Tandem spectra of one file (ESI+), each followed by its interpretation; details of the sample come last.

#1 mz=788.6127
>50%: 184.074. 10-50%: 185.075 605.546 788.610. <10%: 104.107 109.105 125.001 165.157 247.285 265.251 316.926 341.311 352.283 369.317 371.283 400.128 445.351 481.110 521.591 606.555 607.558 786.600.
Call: Lipid: PC 36:1 (C44H86NO8P, [M+H]+). RT 9.3 min.
Annotated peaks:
- 104.107: C5H14NO+
- 184.074: C5H15NO4P+
- 265.251: C18H33O+
- 352.283: C21H38NO3+
- 369.317: C26H41O+
- 605.546: C39H73O4+ (loss of C5H14NO4P)
- 788.610: C44H87NO8P+ precursor

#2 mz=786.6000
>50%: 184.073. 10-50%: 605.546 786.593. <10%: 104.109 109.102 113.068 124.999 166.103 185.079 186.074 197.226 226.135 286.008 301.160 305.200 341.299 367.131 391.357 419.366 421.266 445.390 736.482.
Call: Level 3: PC 36:2 | C44H84NO8P | [M+H]+. RT 9.9 min.
Annotated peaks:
- 124.999: C2H6O4P+
- 184.073: C5H15NO4P+
- 185.079: C9H13O4+
- 786.593: C44H85NO8P+ precursor

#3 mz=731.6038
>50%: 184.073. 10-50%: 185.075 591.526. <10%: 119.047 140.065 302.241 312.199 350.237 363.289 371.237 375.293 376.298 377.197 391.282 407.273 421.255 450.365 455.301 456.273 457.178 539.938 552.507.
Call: Lipid: SM 36:1;O2 (C41H83N2O6P, [M+H]+). RT 8.7 min.
Annotated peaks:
- 184.073: C5H15NO4P+
- 363.289: C23H39O3+

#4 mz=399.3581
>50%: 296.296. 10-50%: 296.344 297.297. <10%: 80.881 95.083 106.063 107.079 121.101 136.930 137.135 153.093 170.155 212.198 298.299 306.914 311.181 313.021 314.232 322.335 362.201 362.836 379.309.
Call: Ion C23H47N2O3+, likely [M+H]+ of C23H46N2O3; structure open. Class: Carboxylic acids and derivatives. (p = 0.97). RT 6.7 min.
Candidates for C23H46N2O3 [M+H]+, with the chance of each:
- pendecamaine, CCCCCCCCCCCCCCCC(=O)NCCC[N+](C)(C)CC(=O)[O-] (50%)
- none of these (50%)
Annotated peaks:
- 121.101: C9H13+
- 296.296: C19H38NO+ (loss of C4H9NO2)

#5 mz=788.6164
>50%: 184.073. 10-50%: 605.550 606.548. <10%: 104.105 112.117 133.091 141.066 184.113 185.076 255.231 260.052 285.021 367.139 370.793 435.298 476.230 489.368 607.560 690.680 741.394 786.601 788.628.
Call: Level 3: PC 36:1 | C44H86NO8P | [M+H]+. Only the total of carbons and double bonds is known. RT 10.2 min.
Annotated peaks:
- 141.066: C4H14O3P+
- 184.073: C5H15NO4P+
- 255.231: C16H31O2+
- 260.052: C6H15NO8P+
- 489.368: C27H54O5P+
- 605.550: C39H73O4+ (loss of C5H14NO4P)
- 606.548: C38H72NO4+ (loss of C6H15O4P)

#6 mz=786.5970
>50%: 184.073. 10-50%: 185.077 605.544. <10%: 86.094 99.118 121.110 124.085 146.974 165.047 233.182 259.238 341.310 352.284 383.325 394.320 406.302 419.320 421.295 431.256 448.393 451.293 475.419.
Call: phosphatidylcholine; PC 36:2; C44H84NO8P; [M+H]+. Sum composition; the individual chains are not resolved. RT 9.3 min.
Annotated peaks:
- 184.073: C5H15NO4P+
- 352.284: C21H38NO3+
- 421.295: C25H41O5+
- 448.393: C25H55NO3P+

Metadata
Mass spectrometer: maXis
Run type: blank
Title: Bicarbonate and Pseudomonas 3D
Keywords: 3D Microbial culture
Repository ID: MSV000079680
